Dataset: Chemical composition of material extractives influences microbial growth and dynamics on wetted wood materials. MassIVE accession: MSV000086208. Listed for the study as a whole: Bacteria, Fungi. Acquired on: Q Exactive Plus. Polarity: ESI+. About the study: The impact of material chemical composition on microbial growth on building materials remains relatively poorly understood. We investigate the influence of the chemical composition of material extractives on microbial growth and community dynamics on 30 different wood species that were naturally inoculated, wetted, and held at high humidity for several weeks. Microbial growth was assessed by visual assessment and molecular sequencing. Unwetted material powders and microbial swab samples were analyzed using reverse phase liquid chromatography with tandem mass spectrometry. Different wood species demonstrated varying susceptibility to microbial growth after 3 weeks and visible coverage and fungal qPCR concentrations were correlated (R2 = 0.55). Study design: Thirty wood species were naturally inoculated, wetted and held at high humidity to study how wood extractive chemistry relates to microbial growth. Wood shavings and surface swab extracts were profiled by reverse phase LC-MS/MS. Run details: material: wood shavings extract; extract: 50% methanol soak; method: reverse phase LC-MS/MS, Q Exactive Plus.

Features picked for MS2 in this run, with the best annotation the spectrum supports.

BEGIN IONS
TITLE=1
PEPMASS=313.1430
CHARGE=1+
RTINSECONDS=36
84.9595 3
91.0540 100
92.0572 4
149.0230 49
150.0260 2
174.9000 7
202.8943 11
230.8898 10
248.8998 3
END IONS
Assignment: Benzyl butyl phthalate, CCCCOC(=O)c1ccccc1C(=O)OCc1ccccc1 or a close isomer (C19H20O4, [M+H]+). Likely class: Benzene and substituted derivatives.
Structure candidates for C19H20O4 [M+H]+, most likely first: Benzyl butyl phthalate, CCCCOC(=O)c1ccccc1C(=O)OCc1ccccc1: 0.47 | not listed: 0.53
Annotated peaks: 149.0230: C8H5O3+ | 91.0540: C7H7+

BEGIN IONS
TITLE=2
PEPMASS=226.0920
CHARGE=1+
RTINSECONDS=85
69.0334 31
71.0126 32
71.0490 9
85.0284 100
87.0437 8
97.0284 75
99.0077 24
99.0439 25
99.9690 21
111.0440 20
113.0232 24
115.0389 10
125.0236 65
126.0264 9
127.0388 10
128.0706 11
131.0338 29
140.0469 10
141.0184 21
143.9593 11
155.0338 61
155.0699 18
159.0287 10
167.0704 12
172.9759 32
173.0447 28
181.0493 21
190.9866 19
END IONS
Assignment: Likely formula C7H12O7 ([M+NH4]+, ion C7H16NO7+).
Annotated peaks: 173.0447: C7H9O5+ | 159.0287: C6H7O5+ | 155.0338: C7H7O4+ | 141.0184: C6H5O4+ | 131.0338: C5H7O4+ | 127.0388: C6H7O3+ | 125.0236: C6H5O3+ | 115.0389: C5H7O3+ | 113.0232: C5H5O3+ | 111.0440: C6H7O2+ | 99.0439: C5H7O2+ | 99.0077: C4H3O3+ | 97.0284: C5H5O2+ | 87.0437: C4H7O2+ | 85.0284: C4H5O2+ | 71.0490: C4H7O+ | 71.0126: C3H3O2+ | 69.0334: C4H5O+

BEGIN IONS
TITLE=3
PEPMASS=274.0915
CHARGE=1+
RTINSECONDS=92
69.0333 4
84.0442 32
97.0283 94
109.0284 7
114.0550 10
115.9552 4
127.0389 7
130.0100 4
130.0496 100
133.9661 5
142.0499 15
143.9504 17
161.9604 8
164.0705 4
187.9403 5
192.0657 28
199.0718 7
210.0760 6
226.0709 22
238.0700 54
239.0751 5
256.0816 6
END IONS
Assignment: The ion is C11H16NO7+. Likely class: Carboxylic acids and derivatives.
Structure candidates for C11H17NO8 [M+H-H2O]+, most likely first: N-Fructosyl pyroglutamate, O=C(O)C1CCC(=O)N1CC1(O)OC(CO)C(O)C1O: 0.12 | O=C(O)C1CCC(=O)N1CC1(O)OCC(O)C(O)C1O: 0.07 | O=C(CN1C(=O)CCC1C(=O)O)C(O)C(O)C(O)CO: 0.04 | not listed: 0.77
Annotated peaks: 256.0816: C11H14NO6+ | 238.0700: C11H12NO5+ | 226.0709: C10H12NO5+ | 210.0760: C10H12NO4+ | 192.0657: C10H10NO3+ | 164.0705: C9H10NO2+ | 142.0499: C6H8NO3+ | 130.0496: C5H8NO3+ | 127.0389: C6H7O3+ | 114.0550: C5H8NO2+ | 109.0284: C6H5O2+ | 97.0283: C5H5O2+ | 84.0442: C4H6NO+ | 69.0333: C4H5O+

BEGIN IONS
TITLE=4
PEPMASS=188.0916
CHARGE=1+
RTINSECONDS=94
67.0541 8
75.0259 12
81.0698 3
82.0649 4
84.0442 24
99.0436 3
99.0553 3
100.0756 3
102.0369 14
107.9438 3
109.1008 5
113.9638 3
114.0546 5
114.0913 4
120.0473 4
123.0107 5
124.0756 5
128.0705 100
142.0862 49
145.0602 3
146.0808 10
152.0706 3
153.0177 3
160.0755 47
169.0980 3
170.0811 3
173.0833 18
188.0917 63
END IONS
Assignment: The ion is C8H14NO4+.
Annotated peaks: 188.0917: C8H14NO4+ precursor | 146.0808: C6H12NO3+ | 142.0862: C7H12NO2+ | 128.0705: C6H10NO2+ | 124.0756: C7H10NO+ | 114.0913: C6H12NO+ | 114.0546: C5H8NO2+ | 84.0442: C4H6NO+ | 67.0541: C5H7+

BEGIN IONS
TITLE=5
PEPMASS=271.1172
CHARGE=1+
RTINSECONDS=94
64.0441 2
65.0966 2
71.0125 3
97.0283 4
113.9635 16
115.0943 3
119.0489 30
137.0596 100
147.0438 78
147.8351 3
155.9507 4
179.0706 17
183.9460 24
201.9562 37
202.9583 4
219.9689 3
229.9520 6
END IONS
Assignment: Likely formula C13H18O6 ([M+H]+, ion C13H19O6+).
Annotated peaks: 179.0706: C10H11O3+ | 147.0438: C9H7O2+ | 137.0596: C8H9O2+ | 119.0489: C8H7O+
